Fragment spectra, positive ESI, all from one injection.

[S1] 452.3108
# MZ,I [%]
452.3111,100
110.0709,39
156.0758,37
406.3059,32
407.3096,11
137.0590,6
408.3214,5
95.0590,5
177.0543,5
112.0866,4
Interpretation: Ion C24H42N3O5+, likely [M+H]+ of C24H41N3O5; structure open. Likely class: Carboxylic acids and derivatives. (p = 0.92). RT 4.4 min.
Structure candidates for C24H41N3O5 [M+H]+, most likely first: O=C(O)CCCCCCCCCCCCCCCCC(=O)NC(Cc1cnc[nH]1)C(=O)O (in silico), p=12%; O=C(CCCCCCCC1OC1CCCCCCCCO)NC(Cc1cnc[nH]1)C(=O)O (in silico), p=4%; something else, p=84%
Annotated peaks: 110.0709 C5H8N3+; 112.0866 C5H10N3+; 137.0590 C8H9O2+; 156.0758 C6H10N3O2+; 177.0543 C10H9O3+; 406.3059 C23H40N3O3+ (CH2O2 lost); 408.3214 C23H42N3O3+ (CO2 lost); 452.3111 C24H42N3O5+ precursor

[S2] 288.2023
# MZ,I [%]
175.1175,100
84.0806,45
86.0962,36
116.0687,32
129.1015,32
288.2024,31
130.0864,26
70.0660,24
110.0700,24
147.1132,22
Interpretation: Ion C12H26N5O3+, likely [M+H]+ of C12H25N5O3; structure open. Likely class: Carboxylic acids and derivatives. (p = 0.96). RT 0.5 min.
Structure candidates for C12H25N5O3 [M+H]+, most likely first: LR dipeptide, CC(C)CC(N)C(=O)NC(CCCN=C(N)N)C(=O)O, p=10%; isoleucylarginine, CCC(C)C(N)C(=O)NC(CCCN=C(N)N)C(=O)O, p=6%; something else, p=84%
Annotated peaks: 84.0806 C5H10N+; 86.0962 C5H12N+; 110.0700 C5H8N3+ (C7H18N2O3 lost); 129.1015 C6H13N2O+ (C6H13N3O2 lost); 130.0864 C6H12NO2+ (C6H14N4O lost); 147.1132 C6H15N2O2+ (C6H11N3O lost); 175.1175 C6H15N4O2+ (C6H11NO lost); 288.2024 C12H26N5O3+ precursor

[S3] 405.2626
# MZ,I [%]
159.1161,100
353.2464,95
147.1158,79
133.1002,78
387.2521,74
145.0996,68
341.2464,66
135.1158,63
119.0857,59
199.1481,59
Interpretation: Level 3: related to the [M+H]+ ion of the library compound, COC(=O)CCC(C)C1CCC2C3CC(=O)C4CC(=O)CCC4(C)C3CCC12C, with +O -CH2 (+1.9793 Da). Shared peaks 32, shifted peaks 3. Ion C24H37O5+, neutral C24H36O5. The link is tentative. RT 5.2 min.
Annotated peaks: 119.0857 C9H11+; 133.1002 C10H13+; 135.1158 C10H15+; 147.1158 C11H15+; 159.1161 C12H15+; 199.1481 C15H19+; 387.2521 C24H35O4+ (H2O lost)

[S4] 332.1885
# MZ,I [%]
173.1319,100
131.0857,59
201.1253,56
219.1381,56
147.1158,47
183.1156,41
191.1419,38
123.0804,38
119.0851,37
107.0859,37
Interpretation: The ion is C16H30NO4S+. (p = 0.90). RT 4.2 min.
Annotated peaks: 107.0859 C8H11+; 119.0851 C9H11+; 123.0804 C8H11O+; 131.0857 C10H11+; 147.1158 C11H15+ (C5H15NO4S lost); 173.1319 C13H17+ (C3H13NO4S lost); 183.1156 C14H15+ (C2H15NO4S lost); 191.1419 C13H19O+ (C3H11NO3S lost); 219.1381 C14H19O2+ (C2H11NO2S lost)

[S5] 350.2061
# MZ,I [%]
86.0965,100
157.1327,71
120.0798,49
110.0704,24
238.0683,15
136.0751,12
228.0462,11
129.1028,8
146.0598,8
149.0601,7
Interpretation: Ion C18H28N3O4+, likely [M+H]+ of C18H27N3O4; structure open. (p = 0.94). RT 3.4 min.
Structure candidates for C18H27N3O4 [M+H]+, most likely first: Leu-Ala-Phe, CC(C)CC(N)C(=O)NC(C)C(=O)NC(Cc1ccccc1)C(=O)O, p=8%; Ala-Ile-Phe, CCC(C)C(NC(=O)C(C)N)C(=O)NC(Cc1ccccc1)C(=O)O, p=4%; something else, p=88%
Annotated peaks: 86.0965 C5H12N+; 110.0704 C5H8N3+; 136.0751 C8H10NO+; 146.0598 C9H8NO+; 149.0601 C9H9O2+; 157.1327 C8H17N2O+ (C10H11NO3 lost)

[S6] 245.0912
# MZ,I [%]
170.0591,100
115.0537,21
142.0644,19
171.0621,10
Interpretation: Ion C13H13N2O3+, likely [M+H]+ of C13H12N2O3; structure open. Likely class: Carboxylic acids and derivatives. (p = 1.00). RT 3.6 min.
Structure candidates for C13H12N2O3 [M+H]+, most likely first: Indolyl-3-acryloylglycine, O=C(O)CNC(=O)C=Cc1c[nH]c2ccccc12, p=30%; 2-[3-(1H-indol-2-yl)prop-2-enoylamino]acetic acid, O=C(O)CNC(=O)C=Cc1cc2ccccc2[nH]1, p=18%; something else, p=52%
Annotated peaks: 115.0537 C9H7+ (C4H6N2O3 lost); 142.0644 C10H8N+ (C3H5NO3 lost); 170.0591 C11H8NO+ (C2H5NO2 lost)

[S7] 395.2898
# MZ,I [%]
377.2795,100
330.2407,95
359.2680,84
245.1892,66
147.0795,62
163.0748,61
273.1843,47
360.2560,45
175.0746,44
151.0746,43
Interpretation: Ion C22H39N2O4+, likely [M+H]+ of C22H38N2O4; structure open. (p = 0.76). RT 4.9 min.
Annotated peaks: 147.0795 C10H11O+; 151.0746 C9H11O2+; 163.0748 C10H11O2+; 175.0746 C11H11O2+; 245.1892 C17H25O+ (C5H14N2O3 lost); 330.2407 C21H32NO2+ (CH7NO2 lost); 359.2680 C22H35N2O2+ (2 H2O lost); 377.2795 C22H37N2O3+ (H2O lost)

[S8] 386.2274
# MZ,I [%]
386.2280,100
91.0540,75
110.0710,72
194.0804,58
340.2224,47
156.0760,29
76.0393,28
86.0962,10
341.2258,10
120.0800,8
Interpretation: Best ion formula, uncertain: C18H32N3O6+. (p = 0.50). RT 2.6 min.
Annotated peaks: 76.0393 C2H6NO2+; 86.0962 C5H12N+; 91.0540 C7H7+; 110.0710 C5H8N3+; 156.0760 C6H10N3O2+; 194.0804 C10H12NO3+ (C8H20N2O3 lost); 340.2224 C17H30N3O4+ (CH2O2 lost); 386.2280 C18H32N3O6+ precursor

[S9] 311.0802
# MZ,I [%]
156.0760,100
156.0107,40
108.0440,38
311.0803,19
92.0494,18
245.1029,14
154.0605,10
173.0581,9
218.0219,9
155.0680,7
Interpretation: The ion is C12H15N4O4S+. Likely class: Benzene and substituted derivatives. (p = 1.00). RT 4.0 min.
Annotated peaks: 92.0494 C6H6N+; 108.0440 C6H6NO+; 154.0605 C6H8N3O2+ (C6H7NO2S lost); 156.0107 C6H6NO2S+ (C6H9N3O2 lost); 156.0760 C6H10N3O2+ (C6H5NO2S lost); 218.0219 C6H8N3O4S+ (C6H7N lost); 245.1029 C12H13N4O2+ (H2O2S lost); 311.0803 C12H15N4O4S+ precursor

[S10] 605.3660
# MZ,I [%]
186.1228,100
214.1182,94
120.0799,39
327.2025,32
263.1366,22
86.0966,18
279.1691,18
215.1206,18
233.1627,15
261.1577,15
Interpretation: Ion C30H49N6O7+, likely [M+H]+ of C30H48N6O7; structure open. (p = 0.91). RT 4.1 min.
Annotated peaks: 86.0966 C5H12N+; 186.1228 C8H16N3O2+; 214.1182 C9H16N3O3+; 233.1627 C12H19N5+•; 261.1577 C13H19N5O+•; 263.1366 C12H17N5O2+•; 279.1691 C15H23N2O3+

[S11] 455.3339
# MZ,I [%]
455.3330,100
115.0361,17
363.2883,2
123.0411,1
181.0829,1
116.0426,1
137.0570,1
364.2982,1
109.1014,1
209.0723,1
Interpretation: Ion C24H48NaO6+, likely [M+Na]+ of C24H48O6; structure open. Likely class: Fatty Acyls. (p = 0.95). RT 7.3 min.
Annotated peaks: 109.1014 C8H13+; 115.0361 C3H8NaO3+; 123.0411 C5H8NaO2+; 137.0570 C6H10NaO2+; 181.0829 C8H14NaO3+; 363.2883 C23H39O3+ (CH9NaO3 lost); 455.3330 C24H48NaO6+ precursor

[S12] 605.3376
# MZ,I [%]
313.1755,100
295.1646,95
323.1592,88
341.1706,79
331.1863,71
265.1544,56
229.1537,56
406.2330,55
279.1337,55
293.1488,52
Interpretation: Ion C27H49N4O11+, likely [M+H]+ of C27H48N4O11; structure open. Likely class: Carboxylic acids and derivatives. (p = 0.91). RT 3.3 min.
Annotated peaks: 229.1537 C11H21N2O3+; 265.1544 C14H21N2O3+; 279.1337 C14H19N2O4+; 293.1488 C15H21N2O4+; 295.1646 C15H23N2O4+; 313.1755 C15H25N2O5+; 323.1592 C16H23N2O5+; 331.1863 C15H27N2O6+; 341.1706 C16H25N2O6+; 406.2330 C23H34O6+•

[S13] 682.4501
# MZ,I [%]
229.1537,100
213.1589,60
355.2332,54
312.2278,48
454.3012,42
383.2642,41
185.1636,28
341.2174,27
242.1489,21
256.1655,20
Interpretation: Ion C33H60N7O8+, likely [M+H]+ of C33H59N7O8; structure open. (p = 0.93). RT 3.8 min.
Annotated peaks: 185.1636 C10H21N2O+; 213.1589 C11H21N2O2+; 229.1537 C11H21N2O3+; 242.1489 C11H20N3O3+; 312.2278 C16H30N3O3+; 341.2174 C16H29N4O4+; 355.2332 C17H31N4O4+; 383.2642 C19H35N4O4+; 454.3012 C22H40N5O5+

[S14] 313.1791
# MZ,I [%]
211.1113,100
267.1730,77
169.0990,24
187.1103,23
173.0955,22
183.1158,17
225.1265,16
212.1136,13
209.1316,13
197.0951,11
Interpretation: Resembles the [M+H-H2O]+ spectrum of 9-hydroxy-1,4a-dimethyl-7-propan-2-yl-2,3,4,9,10,10a-hexahydrophenanthrene-1-carboxylic acid (CC(C)c1ccc2c(c1)C(O)CC1C(C)(C(=O)O)CCCC21C, m/z 299.2006); the precursor differs by +O -H2. (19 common, 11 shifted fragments) That gives C20H25O3+. Treat the relationship as a lead only. RT 4.3 min.
Annotated peaks: 173.0955 C12H13O+ (C8H12O2 lost); 183.1158 C14H15+ (C6H10O3 lost); 187.1103 C13H15O+ (C7H10O2 lost); 197.0951 C14H13O+ (C6H12O2 lost); 209.1316 C16H17+ (C4H8O3 lost); 211.1113 C15H15O+ (C5H10O2 lost); 225.1265 C16H17O+ (C4H8O2 lost); 267.1730 C19H23O+ (CH2O2 lost)

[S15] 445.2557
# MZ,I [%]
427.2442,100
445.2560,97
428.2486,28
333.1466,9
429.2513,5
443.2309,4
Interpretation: Ion C24H38NaO6+, likely [M+Na]+ of C24H38O6; structure open. (p = 0.91). RT 5.2 min.
Annotated peaks: 427.2442 C24H36NaO5+ (H2O lost); 445.2560 C24H38NaO6+ precursor

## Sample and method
Organism or sample type: Mus musculus
Acquired on: maXis
Preparation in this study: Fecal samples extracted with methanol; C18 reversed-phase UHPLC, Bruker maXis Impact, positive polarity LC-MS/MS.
This injection: method: C18 RP-UHPLC, positive mode, maXis Impact; material: feces; extract: methanol
Dataset: SEED Mouse Fecal
Accession: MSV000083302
